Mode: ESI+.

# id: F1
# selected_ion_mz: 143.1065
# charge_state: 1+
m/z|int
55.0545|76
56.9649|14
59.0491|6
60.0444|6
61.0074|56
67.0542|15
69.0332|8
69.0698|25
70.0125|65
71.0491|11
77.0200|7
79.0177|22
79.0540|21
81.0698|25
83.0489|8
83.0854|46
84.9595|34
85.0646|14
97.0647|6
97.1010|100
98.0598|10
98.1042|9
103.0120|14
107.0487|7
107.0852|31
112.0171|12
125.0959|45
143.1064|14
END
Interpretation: Likely formula C8H14O2 ([M+H]+, ion C8H15O2+). Estimated probability 0.93. Retention 8.4 min.
Ranked candidates for C8H14O2 [M+H]+: Cyclohexyl acetate, CC(=O)OC1CCCCC1: 0.06; CCCC1CCCC(=O)O1: 0.04; something else: 0.90

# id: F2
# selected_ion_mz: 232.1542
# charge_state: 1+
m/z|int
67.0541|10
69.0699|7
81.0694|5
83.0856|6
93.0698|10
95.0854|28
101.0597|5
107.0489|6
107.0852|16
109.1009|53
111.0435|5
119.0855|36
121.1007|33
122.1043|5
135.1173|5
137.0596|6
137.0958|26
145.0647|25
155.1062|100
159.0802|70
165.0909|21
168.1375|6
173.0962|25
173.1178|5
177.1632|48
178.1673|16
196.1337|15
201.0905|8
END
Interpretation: Composition C11H22NO4+; not identified further. Estimated probability 0.98. Retention 8.4 min.

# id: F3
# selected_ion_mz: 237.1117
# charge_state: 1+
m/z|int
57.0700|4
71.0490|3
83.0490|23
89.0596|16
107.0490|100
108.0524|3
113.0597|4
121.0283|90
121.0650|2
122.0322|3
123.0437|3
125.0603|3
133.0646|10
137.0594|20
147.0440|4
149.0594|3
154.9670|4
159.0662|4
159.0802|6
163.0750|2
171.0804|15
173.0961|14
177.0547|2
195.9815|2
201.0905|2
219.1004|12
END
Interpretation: Likely formula C13H16O4 ([M+H]+, ion C13H17O4+). Estimated probability 0.98. Retention 8.4 min.

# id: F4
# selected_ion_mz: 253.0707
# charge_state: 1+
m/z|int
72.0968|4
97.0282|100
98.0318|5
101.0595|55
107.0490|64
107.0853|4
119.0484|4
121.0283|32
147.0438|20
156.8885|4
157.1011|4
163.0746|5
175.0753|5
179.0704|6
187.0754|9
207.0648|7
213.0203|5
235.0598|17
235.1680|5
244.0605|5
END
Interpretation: Fragments: 121.0283 C7H5O2+, 107.0490 C7H7O+, 101.0595 C5H9O2+, 97.0282 C5H5O2+. Tentative composition C12H13O6+. Estimated probability 0.86. Retention 8.4 min.

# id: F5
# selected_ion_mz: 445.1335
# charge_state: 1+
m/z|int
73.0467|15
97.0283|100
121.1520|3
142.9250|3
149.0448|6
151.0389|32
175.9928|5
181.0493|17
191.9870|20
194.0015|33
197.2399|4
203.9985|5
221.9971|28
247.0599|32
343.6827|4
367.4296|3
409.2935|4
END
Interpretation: No annotation. Retention 8.4 min.

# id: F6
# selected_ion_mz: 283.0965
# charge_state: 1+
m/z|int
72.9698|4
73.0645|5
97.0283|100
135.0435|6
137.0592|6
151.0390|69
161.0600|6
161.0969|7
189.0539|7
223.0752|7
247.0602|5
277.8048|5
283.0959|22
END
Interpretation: Composition C17H15O4+; not identified further. Estimated probability 0.91. Retention 8.5 min.

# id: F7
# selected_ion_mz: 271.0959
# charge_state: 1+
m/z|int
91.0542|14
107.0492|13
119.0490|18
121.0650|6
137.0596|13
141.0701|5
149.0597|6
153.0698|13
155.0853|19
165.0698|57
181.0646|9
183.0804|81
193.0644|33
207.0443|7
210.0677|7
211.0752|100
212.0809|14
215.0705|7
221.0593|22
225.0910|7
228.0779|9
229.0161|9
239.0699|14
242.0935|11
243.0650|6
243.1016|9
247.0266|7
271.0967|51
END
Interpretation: Composition C16H15O4+; not identified further. Class: Stilbenes. Estimated probability 1.00. Retention 8.5 min.

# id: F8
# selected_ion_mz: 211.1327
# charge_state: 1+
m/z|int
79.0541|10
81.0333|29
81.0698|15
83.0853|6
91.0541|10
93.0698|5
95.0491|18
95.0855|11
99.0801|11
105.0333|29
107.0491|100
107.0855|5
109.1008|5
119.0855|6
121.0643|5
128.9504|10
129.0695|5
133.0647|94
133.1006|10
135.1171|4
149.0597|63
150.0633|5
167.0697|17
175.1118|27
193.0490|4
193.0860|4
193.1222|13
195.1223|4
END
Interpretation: Peaks explained: 149.0597 C9H9O2+, 133.0647 C9H9O+, 107.0491 C7H7O+, 105.0333 C7H5O+. Composition C12H19O3+; not identified further. Estimated probability 1.00. Retention 8.5 min.

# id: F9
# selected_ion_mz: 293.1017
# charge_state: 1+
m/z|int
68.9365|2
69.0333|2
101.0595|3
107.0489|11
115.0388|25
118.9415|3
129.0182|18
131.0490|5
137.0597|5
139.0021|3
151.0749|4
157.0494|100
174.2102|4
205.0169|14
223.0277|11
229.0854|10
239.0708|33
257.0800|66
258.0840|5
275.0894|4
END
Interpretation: Fragment formulas: 257.0800 C15H13O4+, 157.0494 C7H9O4+. Likely formula C15H16O6 ([M+H]+, ion C15H17O6+). Estimated probability 0.97. Retention 8.6 min.
Ranked candidates for C15H16O6 [M+H]+: Altenuene, COc1cc(O)c2c(c1)C1=CC(O)C(O)CC1(C)OC2=O: 0.10; something else: 0.90

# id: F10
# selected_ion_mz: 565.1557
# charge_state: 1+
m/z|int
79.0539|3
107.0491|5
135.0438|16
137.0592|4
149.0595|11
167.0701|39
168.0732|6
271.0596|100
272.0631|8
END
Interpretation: Peaks explained: 271.0596 C15H11O5+, 167.0701 C9H11O3+, 149.0595 C9H9O2+, 135.0438 C8H7O2+. Apiin, O=c1cc(-c2ccc(O)cc2)oc2cc(OC3OC(CO)C(O)C(O)C3OC3OCC(O)(CO)C3O)cc(O)c12 or a close isomer (C26H28O14, [M+H]+). Class: Flavonoids. Estimated probability 0.95. Retention 8.6 min.
Ranked candidates for C26H28O14 [M+H]+: Apiin, O=c1cc(-c2ccc(O)cc2)oc2cc(OC3OC(CO)C(O)C(O)C3OC3OCC(O)(CO)C3O)cc(O)c12: 0.95; something else: 0.05

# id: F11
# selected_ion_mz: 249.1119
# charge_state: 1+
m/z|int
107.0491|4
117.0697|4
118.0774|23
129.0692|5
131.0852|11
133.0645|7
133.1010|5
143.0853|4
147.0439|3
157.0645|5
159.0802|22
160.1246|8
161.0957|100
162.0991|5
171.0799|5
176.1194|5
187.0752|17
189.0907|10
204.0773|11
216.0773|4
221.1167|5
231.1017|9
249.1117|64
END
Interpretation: Composition C14H17O4+; not identified further. Estimated probability 0.99. Retention 8.6 min.

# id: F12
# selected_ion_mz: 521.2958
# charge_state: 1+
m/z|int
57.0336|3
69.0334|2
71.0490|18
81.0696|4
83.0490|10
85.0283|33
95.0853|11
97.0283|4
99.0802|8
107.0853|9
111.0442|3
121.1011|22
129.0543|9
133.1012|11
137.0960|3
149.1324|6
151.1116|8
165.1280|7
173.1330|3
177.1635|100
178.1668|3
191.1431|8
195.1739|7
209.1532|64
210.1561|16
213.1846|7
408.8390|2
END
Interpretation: Composition C25H45O11+; not identified further. Estimated probability 0.99. Retention 8.6 min.

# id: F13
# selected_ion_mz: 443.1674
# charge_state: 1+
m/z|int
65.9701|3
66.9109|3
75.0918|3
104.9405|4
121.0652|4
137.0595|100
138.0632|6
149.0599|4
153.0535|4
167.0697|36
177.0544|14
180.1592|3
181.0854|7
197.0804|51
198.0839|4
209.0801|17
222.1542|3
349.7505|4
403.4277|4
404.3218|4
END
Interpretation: Peaks explained: 197.0804 C10H13O4+, 137.0595 C8H9O2+. Composition C22H28NaO8+; not identified further. Estimated probability 0.90. Retention 8.6 min.

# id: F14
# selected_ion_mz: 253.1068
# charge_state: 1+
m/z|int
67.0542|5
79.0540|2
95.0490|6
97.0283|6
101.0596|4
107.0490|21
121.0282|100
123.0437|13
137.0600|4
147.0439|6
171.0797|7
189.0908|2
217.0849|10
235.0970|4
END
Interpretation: Fragments: 121.0282 C7H5O2+, 107.0490 C7H7O+. Likely formula C13H16O5 ([M+H]+, ion C13H17O5+). Estimated probability 0.93. Retention 8.6 min.

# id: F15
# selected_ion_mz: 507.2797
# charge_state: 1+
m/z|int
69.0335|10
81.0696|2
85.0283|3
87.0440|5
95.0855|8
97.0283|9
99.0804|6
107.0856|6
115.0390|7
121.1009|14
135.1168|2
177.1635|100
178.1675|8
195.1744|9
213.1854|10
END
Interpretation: Composition C24H43O11+; not identified further. Estimated probability 1.00. Retention 8.6 min.

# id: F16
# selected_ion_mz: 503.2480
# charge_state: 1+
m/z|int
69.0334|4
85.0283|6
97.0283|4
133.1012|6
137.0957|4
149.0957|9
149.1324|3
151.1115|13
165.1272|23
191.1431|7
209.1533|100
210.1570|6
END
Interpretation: Composition C24H39O11+; not identified further. Class: Fatty Acyls. Estimated probability 1.00. Retention 8.6 min.

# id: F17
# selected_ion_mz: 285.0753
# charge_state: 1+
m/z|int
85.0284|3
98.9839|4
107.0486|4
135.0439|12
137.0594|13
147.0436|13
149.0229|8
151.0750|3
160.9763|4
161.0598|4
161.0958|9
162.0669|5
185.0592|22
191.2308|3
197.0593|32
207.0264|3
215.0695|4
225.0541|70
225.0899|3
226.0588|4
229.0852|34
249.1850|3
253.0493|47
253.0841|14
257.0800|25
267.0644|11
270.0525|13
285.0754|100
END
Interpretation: Likely formula C16H12O5 ([M+H]+, ion C16H13O5+). Estimated probability 0.92. Retention 8.6 min.
Ranked candidates for C16H12O5 [M+H]+: COc1cc(C=C2C(=O)Oc3cc(O)ccc32)ccc1O: 0.06; COc1cc(C=C2C(=O)Oc3ccc(O)cc32)ccc1O: 0.04; COc1cc(C=C2Oc3cc(O)ccc3C2=O)ccc1O: 0.03; something else: 0.87

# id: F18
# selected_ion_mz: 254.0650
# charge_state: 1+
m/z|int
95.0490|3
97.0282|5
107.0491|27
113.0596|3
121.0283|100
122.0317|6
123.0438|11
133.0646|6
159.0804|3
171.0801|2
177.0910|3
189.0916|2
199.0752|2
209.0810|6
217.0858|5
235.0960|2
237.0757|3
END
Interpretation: Peaks explained: 121.0283 C7H5O2+, 107.0491 C7H7O+. Composition C11H12NO6+; not identified further. Estimated probability 0.93. Retention 8.6 min.

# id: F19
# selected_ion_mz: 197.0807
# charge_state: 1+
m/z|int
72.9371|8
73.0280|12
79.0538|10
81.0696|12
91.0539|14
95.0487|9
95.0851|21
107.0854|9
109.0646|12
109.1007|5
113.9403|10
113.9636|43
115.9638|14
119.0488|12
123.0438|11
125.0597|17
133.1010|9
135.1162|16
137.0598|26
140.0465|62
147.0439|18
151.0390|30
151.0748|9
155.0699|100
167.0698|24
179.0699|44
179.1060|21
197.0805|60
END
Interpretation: Assigned ions: 179.0699 C10H11O3+, 167.0698 C9H11O3+, 155.0699 C8H11O3+, 151.0390 C8H7O3+, 137.0598 C8H9O2+, 95.0851 C7H11+. Likely formula C10H12O4 ([M+H]+, ion C10H13O4+). Estimated probability 0.80. Retention 8.7 min.

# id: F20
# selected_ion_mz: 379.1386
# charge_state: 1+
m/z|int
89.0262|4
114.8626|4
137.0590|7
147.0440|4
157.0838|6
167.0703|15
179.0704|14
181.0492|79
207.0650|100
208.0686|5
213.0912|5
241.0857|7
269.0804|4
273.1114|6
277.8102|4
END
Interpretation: Likely formula C19H22O8 ([M+H]+, ion C19H23O8+). Estimated probability 0.93. Retention 8.7 min.
Ranked candidates for C19H22O8 [M+H]+: COc1cc(C(=O)C(CO)c2cc(OC)c(O)c(OC)c2)cc(OC)c1O: 0.18; COc1cc(C(=O)C(CO)Oc2c(OC)cccc2OC)cc(OC)c1O: 0.07; something else: 0.75

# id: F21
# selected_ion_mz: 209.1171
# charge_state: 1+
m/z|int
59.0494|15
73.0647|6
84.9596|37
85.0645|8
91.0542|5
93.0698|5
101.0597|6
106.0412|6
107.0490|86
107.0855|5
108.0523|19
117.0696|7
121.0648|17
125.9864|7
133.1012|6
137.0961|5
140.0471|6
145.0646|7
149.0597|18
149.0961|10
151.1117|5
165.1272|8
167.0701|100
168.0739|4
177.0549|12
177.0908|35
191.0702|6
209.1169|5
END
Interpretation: Composition C12H17O3+; not identified further. Class: Phenols. Estimated probability 1.00. Retention 8.7 min.

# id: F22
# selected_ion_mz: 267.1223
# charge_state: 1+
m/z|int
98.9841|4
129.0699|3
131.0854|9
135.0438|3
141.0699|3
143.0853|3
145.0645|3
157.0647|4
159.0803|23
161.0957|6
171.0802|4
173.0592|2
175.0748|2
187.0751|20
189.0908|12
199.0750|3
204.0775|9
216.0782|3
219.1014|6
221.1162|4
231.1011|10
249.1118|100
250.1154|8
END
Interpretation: Likely formula C14H18O5 ([M+H]+, ion C14H19O5+). Estimated probability 0.94. Retention 8.7 min.

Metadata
The study covers: Aspergillaceae sp., Meruliaceae sp.
MS platform: Q Exactive Plus
Study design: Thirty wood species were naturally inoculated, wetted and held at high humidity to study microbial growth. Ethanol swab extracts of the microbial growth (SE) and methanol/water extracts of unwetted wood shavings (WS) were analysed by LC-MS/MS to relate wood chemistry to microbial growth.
Material: unwetted wood shavings
Extract: 50/50 methanol/water
Project: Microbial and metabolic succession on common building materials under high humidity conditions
